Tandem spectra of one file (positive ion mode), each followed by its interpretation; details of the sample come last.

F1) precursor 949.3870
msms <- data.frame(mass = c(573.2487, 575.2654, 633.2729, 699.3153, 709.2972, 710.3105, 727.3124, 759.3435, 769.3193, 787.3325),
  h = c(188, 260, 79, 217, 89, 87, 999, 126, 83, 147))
Unknown. Retention 12.0 min.

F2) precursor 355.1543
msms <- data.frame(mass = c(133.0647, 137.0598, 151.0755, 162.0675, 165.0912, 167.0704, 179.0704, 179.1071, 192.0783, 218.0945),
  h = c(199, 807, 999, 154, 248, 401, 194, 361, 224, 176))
Ion formula C21H23O5+; adduct and structure open. Retention 12.1 min.
Peaks: m/z 218.0945 C13H14O3+• | m/z 192.0783 C11H12O3+• | m/z 179.1071 C11H15O2+ | m/z 179.0704 C10H11O3+ | m/z 167.0704 C9H11O3+ | m/z 165.0912 C10H13O2+ | m/z 162.0675 C10H10O2+• | m/z 151.0755 C9H11O2+ | m/z 137.0598 C8H9O2+ | m/z 133.0647 C9H9O+

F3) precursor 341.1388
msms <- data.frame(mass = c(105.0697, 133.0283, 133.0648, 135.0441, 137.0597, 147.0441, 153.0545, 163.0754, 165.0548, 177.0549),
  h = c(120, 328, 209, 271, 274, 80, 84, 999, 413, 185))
Ion formula C20H21O5+; adduct and structure open. Retention 12.1 min.
Peaks: m/z 177.0549 C10H9O3+ | m/z 165.0548 C9H9O3+ | m/z 163.0754 C10H11O2+ | m/z 153.0545 C8H9O3+ | m/z 147.0441 C9H7O2+ | m/z 137.0597 C8H9O2+ | m/z 135.0441 C8H7O2+ | m/z 133.0648 C9H9O+ | m/z 133.0283 C8H5O2+ | m/z 105.0697 C8H9+

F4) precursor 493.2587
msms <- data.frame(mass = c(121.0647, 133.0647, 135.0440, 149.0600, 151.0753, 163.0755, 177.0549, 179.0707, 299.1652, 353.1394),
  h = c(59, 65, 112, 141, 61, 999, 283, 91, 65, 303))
Ion formula C30H37O6+; adduct and structure open. Retention 12.1 min.
Peaks: m/z 179.0707 C10H11O3+ | m/z 177.0549 C10H9O3+ | m/z 163.0755 C10H11O2+ | m/z 151.0753 C9H11O2+ | m/z 149.0600 C9H9O2+ | m/z 135.0440 C8H7O2+ | m/z 133.0647 C9H9O+ | m/z 121.0647 C8H9O+

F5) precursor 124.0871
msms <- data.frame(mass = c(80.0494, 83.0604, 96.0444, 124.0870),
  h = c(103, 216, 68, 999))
Ion formula C6H10N3+; adduct and structure open. Retention 12.1 min.
Peaks: m/z 124.0870 C6H10N3+ precursor | m/z 83.0604 C4H7N2+ | m/z 80.0494 C5H6N+

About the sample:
Organism: Piper
Instrument: Orbitrap ID-X
Study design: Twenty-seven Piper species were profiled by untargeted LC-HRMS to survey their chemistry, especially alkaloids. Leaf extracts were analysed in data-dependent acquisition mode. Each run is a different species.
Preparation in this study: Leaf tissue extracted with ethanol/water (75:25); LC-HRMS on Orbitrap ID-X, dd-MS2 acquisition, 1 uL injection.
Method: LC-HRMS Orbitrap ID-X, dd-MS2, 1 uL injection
Material: leaf
Extract: ethanol/water 75:25
Study: Piper Plants LC-HRMS Screening
